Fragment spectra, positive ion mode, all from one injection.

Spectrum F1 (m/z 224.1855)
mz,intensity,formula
55.055,35,C4H7+
57.070,100,C4H9+ (piece *CCCC)
58.074,4,
69.034,6,C4H5O+
70.065,6,
84.044,6,
89.060,67,C4H9O2+ (piece *CCOCCO)
121.028,6,
149.024,18,
-> C10H22O4, seen as [M+NH4]+; assigned to Triethylene glycol monobutyl ether, CCCCOCCOCCOCCO. Likely class: Organooxygen compounds. Confidence 0.98. tR 430 s.
Chance of each structure for C10H22O4 [M+NH4]+: Triethylene glycol monobutyl ether, CCCCOCCOCCOCCO 98%; not listed 2%

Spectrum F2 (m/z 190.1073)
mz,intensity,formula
56.050,38,C3H6N+
66.034,14,C4H4N+
70.065,44,C4H8N+
98.060,100,C5H8NO+ (C3H8O3 lost)
99.063,6,
107.060,32,
116.071,21,C5H10NO2+ (C3H6O2 lost)
-> The ion is C8H16NO4+. Confidence 1.00. tR 444 s.

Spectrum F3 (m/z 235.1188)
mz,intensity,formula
70.065,37,C4H8N+ pyrrolinium (proline/pyrrolidine immonium)
81.045,8,C4H5N2+ (piece *Cc1cnc[nH]1)
82.053,29,
83.060,10,C4H7N2+ (piece *Cc1cnc[nH]1)
93.045,7,C5H5N2+
95.060,3,C5H7N2+
110.071,100,C5H8N3+ histidine immonium
111.075,5,
128.954,4,
162.103,8,C9H12N3+ (C2H3NO2 lost)
-> Neutral formula C11H14N4O2 ([M+H]+); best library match Cyclo(his-pro), SMILES O=C1C(Cc2cnc[nH]2)NC(=O)C2CCCN12. tR 434 s.

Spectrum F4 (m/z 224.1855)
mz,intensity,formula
55.055,29,C4H7+
57.070,100,C4H9+ (piece *CCCC)
58.074,7,
59.050,4,
89.060,85,C4H9O2+ (piece *CCOCCO)
101.096,4,
121.029,8,
125.071,3,
149.024,17,
-> C10H22O4, seen as [M+NH4]+; assigned to Triethylene glycol monobutyl ether, CCCCOCCOCCOCCO. Confidence 0.98. tR 463 s.
Chance of each structure for C10H22O4 [M+NH4]+: Triethylene glycol monobutyl ether, CCCCOCCOCCOCCO 98%; not listed 2%

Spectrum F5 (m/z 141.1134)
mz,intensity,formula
58.065,26,C3H8N+ (C3H5N3 lost)
71.060,12,C3H7N2+ (C3H6N2 lost)
81.045,14,
85.076,82,C4H9N2+ (C2H4N2 lost)
86.079,4,
98.071,18,C4H8N3+ (C2H5N lost)
112.087,100,C5H10N3+ (CH3N lost)
113.090,6,
141.114,37,C6H13N4+ (precursor)
-> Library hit: Methenamine; C6H12N4; [M+H]+; C1N2CN3CN1CN(C2)C3. tR 427 s.

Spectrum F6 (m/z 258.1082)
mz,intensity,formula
55.018,6,C3H3O+
57.034,11,C3H5O+
69.034,7,C4H5O+
71.013,6,C3H3O2+
73.028,5,C3H5O2+
81.045,10,C4H5N2+
84.056,25,C3H6N3+
85.028,4,
108.056,90,C5H6N3+
109.059,3,
126.066,100,C5H8N3O+
127.070,5,
-> C10H16N3O5+; most likely C10H15N3O5 as [M+H]+. No structure assigned. Confidence 0.99. tR 453 s.
Chance of each structure for C10H15N3O5 [M+H]+: CC(=O)c1ncn(C2OC(CO)C(O)C2O)c1N (in silico) 15%; CC(=O)c1c[nH]c(=N)n1C1OC(CO)C(O)C1O (in silico) 3%; not listed 82%

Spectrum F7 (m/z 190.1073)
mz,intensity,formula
66.034,14,C4H4N+
70.065,43,C4H8N+
98.060,100,C5H8NO+ (C3H8O3 lost)
99.064,6,
107.061,27,
108.064,3,
116.071,22,C5H10NO2+ (C3H6O2 lost)
-> The ion is C8H16NO4+. Confidence 1.00. tR 455 s.

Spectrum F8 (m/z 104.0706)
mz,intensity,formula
56.050,30,C3H6N+ (CH4O2 lost)
57.034,100,C3H5O+ (CH5NO lost)
58.065,31,C3H8N+ (CH2O2 lost)
60.081,12,C3H10N+ (CO2 lost)
70.065,18,
75.044,11,C3H7O2+ (CH3N lost)
86.060,61,C4H8NO+ (H2O lost)
86.097,25,
104.071,26,C4H10NO2+ (precursor)
-> The ion is C4H10NO2+. Likely class: Carboxylic acids and derivatives. Confidence 1.00. tR 426 s.

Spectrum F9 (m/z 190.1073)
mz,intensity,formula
56.050,7,C3H6N+
66.034,17,C4H4N+
70.065,43,C4H8N+
98.060,100,C5H8NO+ (C3H8O3 lost)
98.097,3,
99.063,6,
107.060,35,
108.064,4,
108.904,4,
116.071,25,C5H10NO2+ (C3H6O2 lost)
-> The ion is C8H16NO4+. Likely class: Carboxylic acids and derivatives. Confidence 1.00. tR 433 s.

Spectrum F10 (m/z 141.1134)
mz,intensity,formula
58.065,25,C3H8N+ (C3H5N3 lost)
71.061,12,C3H7N2+ (C3H6N2 lost)
81.045,30,
85.076,85,C4H9N2+ (C2H4N2 lost)
86.079,4,
96.044,3,
98.071,18,C4H8N3+ (C2H5N lost)
112.087,100,C5H10N3+ (CH3N lost)
113.090,6,
141.114,36,C6H13N4+ (precursor)
-> Level 3: C6H12N4 | [M+H]+ | Methenamine or isomer | C1N2CN3CN1CN(C2)C3. tR 458 s.

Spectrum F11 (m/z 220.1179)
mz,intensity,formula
53.039,21,
55.018,7,C3H3O+
55.055,17,C4H7+
56.013,6,C2H2NO+
56.050,25,
57.070,37,C4H9+
59.049,21,C3H7O+
60.045,21,C2H6NO+
67.054,40,C5H7+
69.070,19,C5H9+
70.029,54,C3H4NO+
72.045,49,C3H6NO+
72.081,43,
73.028,11,C3H5O2+
74.024,6,C2H4NO2+
74.060,44,
85.065,31,C5H9O+
86.096,20,C5H12N+
90.055,100,C3H8NO2+
95.049,40,C6H7O+
96.081,15,C6H10N+
98.024,44,C4H4NO2+
116.034,31,C4H6NO3+
124.076,55,C7H10NO+ (C2H8O4 lost)
130.065,23,
132.045,20,
142.086,6,C7H12NO2+ (C2H6O3 lost)
158.060,16,
-> Tentative: pantothenic acid (C9H17NO5, [M+H]+), CC(C)(CO)C(O)C(=O)NCCC(=O)O, or a close isomer. tR 417 s.

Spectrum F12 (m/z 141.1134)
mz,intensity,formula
54.034,3,
58.065,27,C3H8N+ (C3H5N3 lost)
71.060,13,C3H7N2+ (C3H6N2 lost)
72.081,4,
81.045,45,
85.076,83,C4H9N2+ (C2H4N2 lost)
86.079,4,
98.071,19,C4H8N3+ (C2H5N lost)
111.055,4,
112.087,100,C5H10N3+ (CH3N lost)
113.090,5,
141.114,33,C6H13N4+ (precursor)
-> Formula C6H12N4, ion [M+H]+. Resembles Methenamine (C1N2CN3CN1CN(C2)C3) but not peak for peak; possibly an isomer. tR 437 s.

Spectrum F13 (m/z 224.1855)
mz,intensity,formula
55.055,38,C4H7+
57.070,100,C4H9+ (piece *CCCC)
58.074,8,
73.065,4,C4H9O+ (piece *OCCCC)
89.060,85,C4H9O2+ (piece *CCOCCO)
91.054,4,
121.028,4,
149.023,16,
-> C10H22O4, seen as [M+NH4]+; assigned to Triethylene glycol monobutyl ether, CCCCOCCOCCOCCO. Confidence 0.98. tR 452 s.
Chance of each structure for C10H22O4 [M+NH4]+: Triethylene glycol monobutyl ether, CCCCOCCOCCOCCO 98%; not listed 2%

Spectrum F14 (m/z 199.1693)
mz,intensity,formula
53.003,3,
55.055,21,C4H7+
57.070,4,
69.070,100,C5H9+
70.073,5,
83.086,4,C6H11+
95.060,3,
110.071,11,
-> The ion is C12H23O2+. Confidence 1.00. tR 453 s.

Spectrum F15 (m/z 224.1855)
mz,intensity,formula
55.055,29,C4H7+
57.070,100,C4H9+ (piece *CCCC)
83.086,3,
89.060,71,C4H9O2+ (piece *CCOCCO)
149.024,10,
-> C10H22O4, seen as [M+NH4]+; assigned to Triethylene glycol monobutyl ether, CCCCOCCOCCOCCO. Likely class: Organooxygen compounds. Confidence 0.98. tR 441 s.
Chance of each structure for C10H22O4 [M+NH4]+: Triethylene glycol monobutyl ether, CCCCOCCOCCOCCO 98%; not listed 2%

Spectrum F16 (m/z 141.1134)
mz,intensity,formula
58.065,25,C3H8N+ (C3H5N3 lost)
71.060,12,C3H7N2+ (C3H6N2 lost)
81.045,34,
85.076,80,C4H9N2+ (C2H4N2 lost)
86.079,4,
98.071,21,C4H8N3+ (C2H5N lost)
112.087,100,C5H10N3+ (CH3N lost)
113.090,5,
141.113,33,C6H13N4+ (precursor)
-> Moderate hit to Methenamine, C1N2CN3CN1CN(C2)C3; C6H12N4 as [M+H]+. The formula is firmer than the structure. tR 448 s.

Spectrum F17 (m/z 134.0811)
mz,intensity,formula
56.050,16,C3H6N+ (C2H6O3 lost)
57.034,14,C3H5O+ (C2H7NO2 lost)
58.995,10,
70.065,100,C4H8N+ (CH2O2 + H2O lost)
71.069,3,
72.044,26,C3H6NO+ (C2H6O2 lost)
74.060,17,C3H8NO+ (C2H4O2 lost)
86.060,5,C4H8NO+ (CH4O2 lost)
88.022,60,
88.076,56,C4H10NO+ (CH2O2 lost)
91.054,4,
105.001,3,
106.086,20,C4H12NO2+ (CO lost)
116.071,26,C5H10NO2+ (H2O lost)
119.035,4,
134.081,4,C5H12NO3+ (precursor)
-> The ion is C5H12NO3+. Another ion of the same compound would help confirm this. Confidence 0.98. tR 424 s.

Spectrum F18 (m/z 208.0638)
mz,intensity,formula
56.050,19,C3H6N+
57.070,3,
68.050,19,C4H6N+
74.024,21,C2H4NO2+
74.060,4,
98.060,100,C5H8NO+
99.063,5,
102.055,6,C4H8NO2+
144.066,14,C6H10NO3+ (CH4OS lost)
-> C7H14NO4S+; most likely C7H13NO4S as [M+H]+. No structure assigned. Confidence 0.96. tR 436 s.
Chance of each structure for C7H13NO4S [M+H]+: N-Acetylmethionine sulfoxide, CC(=O)NC(CCS(C)=O)C(=O)O 55%; not listed 45%

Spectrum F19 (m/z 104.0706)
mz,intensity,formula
56.050,22,C3H6N+ (CH4O2 lost)
57.034,100,C3H5O+ (CH5NO lost)
58.065,31,C3H8N+ (CH2O2 lost)
59.061,3,
60.081,18,C3H10N+ (CO2 lost)
70.065,19,
75.044,15,C3H7O2+ (CH3N lost)
86.060,65,C4H8NO+ (H2O lost)
86.097,27,
88.076,8,
104.071,28,C4H10NO2+ (precursor)
-> The ion is C4H10NO2+. Confidence 1.00. tR 436 s.

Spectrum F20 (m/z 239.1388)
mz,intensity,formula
56.050,100,C3H6N+
58.065,50,C3H8N+
67.054,26,C5H7+
72.081,18,C4H10N+
81.070,49,C6H9+
82.065,48,C5H8N+
84.081,23,C5H10N+
88.039,30,C3H6NO2+
91.054,32,C7H7+
95.086,30,C7H11+
97.089,58,
100.039,21,C4H6NO2+
107.086,22,C8H11+
110.060,86,C6H8NO+
110.071,75,
121.101,30,C9H13+
124.076,51,C7H10NO+
124.112,46,C8H14N+
125.083,26,
125.107,53,C7H13N2+
128.071,28,C6H10NO2+
137.096,20,C9H13O+
148.112,69,C10H14N+ (C2H5NO3 lost)
149.096,23,C10H13O+ (C2H6N2O2 lost)
164.107,20,C10H14NO+ (C2H5NO2 lost)
165.139,77,C10H17N2+ (C2H2O3 lost)
166.123,25,C10H16NO+ (C2H3NO2 lost)
193.134,28,C11H17N2O+ (CH2O2 lost)
-> Ion formula probably C12H19N2O3+. Confidence 0.76. tR 419 s.

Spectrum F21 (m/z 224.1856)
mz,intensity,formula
55.055,44,C4H7+
57.070,100,C4H9+ (piece *CCCC)
58.074,8,
69.034,10,C4H5O+
70.065,13,
75.044,4,
83.049,4,
84.044,3,
89.060,77,C4H9O2+ (piece *CCOCCO)
90.063,7,
125.071,7,
149.023,18,
-> C10H22O4, seen as [M+NH4]+; assigned to Triethylene glycol monobutyl ether, CCCCOCCOCCOCCO. Likely class: Organooxygen compounds. Confidence 0.96. tR 420 s.
Chance of each structure for C10H22O4 [M+NH4]+: Triethylene glycol monobutyl ether, CCCCOCCOCCOCCO 96%; not listed 4%

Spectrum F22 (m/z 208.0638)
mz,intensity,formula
56.050,19,C3H6N+
68.050,17,C4H6N+
74.024,19,C2H4NO2+
74.060,4,
98.060,100,C5H8NO+
99.064,5,
102.055,5,C4H8NO2+
144.066,14,C6H10NO3+ (CH4OS lost)
-> C7H14NO4S+; most likely C7H13NO4S as [M+H]+. No structure assigned. Confidence 0.96. tR 447 s.
Chance of each structure for C7H13NO4S [M+H]+: N-Acetylmethionine sulfoxide, CC(=O)NC(CCS(C)=O)C(=O)O 55%; not listed 45%

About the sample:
Species: Escherichia coli
MS platform: Exactive (Thermo Scientific)
Study design: Untargeted LC-MS metabolomics of Escherichia coli treated with eight antibacterial compounds, with blinded analysis to infer modes of action. An untreated control was followed over 4 h to show metabolome drift over time.
Study: MetaboLights MTBLS464 - GNPS Untargeted Metabolomics To Ascertain Antibiotic Modes of Action
Accession: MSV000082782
